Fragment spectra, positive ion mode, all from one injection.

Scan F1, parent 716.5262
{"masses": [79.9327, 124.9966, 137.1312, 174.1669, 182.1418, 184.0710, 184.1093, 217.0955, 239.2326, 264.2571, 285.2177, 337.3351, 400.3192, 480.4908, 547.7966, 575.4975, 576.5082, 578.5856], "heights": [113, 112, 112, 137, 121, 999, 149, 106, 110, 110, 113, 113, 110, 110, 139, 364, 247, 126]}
phosphatidylethanolamine; PE 34:2; C39H74NO8P; [M+H]+. Only the total of carbons and double bonds is known. RT 9.4 min.
Peak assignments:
  184.1093 C6H19NO3P+
  576.5082 C33H71NO4P+

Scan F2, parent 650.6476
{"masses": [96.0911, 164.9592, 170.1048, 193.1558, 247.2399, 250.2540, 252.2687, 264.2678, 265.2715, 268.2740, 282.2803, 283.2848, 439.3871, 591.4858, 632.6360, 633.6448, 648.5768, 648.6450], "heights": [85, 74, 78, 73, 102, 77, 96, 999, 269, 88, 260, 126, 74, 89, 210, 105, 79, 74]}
Head-group and chain ions give ceramide: Cer 18:1;O2/24:0, C42H83NO3, [M+H]+. Double-bond positions are not determined. RT 10.4 min.
Peak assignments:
  250.2540 C17H32N+
  252.2687 C17H34N+
  264.2678 C18H34N+
  282.2803 C18H36NO+
  632.6360 C42H82NO2+ (H2O lost)

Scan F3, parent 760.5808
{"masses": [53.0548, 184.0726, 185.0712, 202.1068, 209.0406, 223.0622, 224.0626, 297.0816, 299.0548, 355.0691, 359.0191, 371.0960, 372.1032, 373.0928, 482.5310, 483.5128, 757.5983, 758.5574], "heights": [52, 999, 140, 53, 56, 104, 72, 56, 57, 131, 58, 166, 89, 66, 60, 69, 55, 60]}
phosphatidylcholine; PC 34:1; C42H82NO8P; [M+H]+. RT 10.4 min.
Peak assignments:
  184.0726 C5H15NO4P+
  202.1068 C9H16NO4+
  482.5310 C32H68NO+
  483.5128 C32H67O2+

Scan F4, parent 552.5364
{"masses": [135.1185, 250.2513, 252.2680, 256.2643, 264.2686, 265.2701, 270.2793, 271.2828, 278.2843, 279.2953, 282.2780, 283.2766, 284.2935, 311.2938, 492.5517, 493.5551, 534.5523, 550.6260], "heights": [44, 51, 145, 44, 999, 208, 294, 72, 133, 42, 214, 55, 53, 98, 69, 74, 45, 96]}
ceramide; Cer 18:1;O2/17:0; C35H69NO3; [M+H]+. RT 11.5 min.
Peak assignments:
  250.2513 C17H32N+
  252.2680 C17H34N+
  256.2643 C16H34NO+
  264.2686 C18H34N+
  270.2793 C17H36NO+
  278.2843 C19H36N+
  282.2780 C18H36NO+
  284.2935 C18H38NO+
  311.2938 C20H39O2+

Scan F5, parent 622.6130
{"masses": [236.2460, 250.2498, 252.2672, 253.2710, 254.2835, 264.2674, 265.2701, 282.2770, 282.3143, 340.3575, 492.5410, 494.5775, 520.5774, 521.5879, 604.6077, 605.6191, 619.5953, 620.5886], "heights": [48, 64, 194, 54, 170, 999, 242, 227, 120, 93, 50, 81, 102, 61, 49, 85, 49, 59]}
Lipid: Cer 18:1;O2/22:0 (C40H79NO3, [M+H]+). Double-bond positions are not determined. RT 12.8 min.
Peak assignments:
  252.2672 C17H34N+
  254.2835 C17H36N+
  264.2674 C18H34N+
  282.2770 C18H36NO+
  282.3143 C19H40N+
  340.3575 C22H46NO+

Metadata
Species named by the depositors: Pseudomonas aeruginosa group
MS platform: maXis
Health: cystic fibrosis
Material: sputum culture in artificial CF medium
Setting: pH 5.5
Project: WinCF pH Experiments
Tags: cystic fibrosis
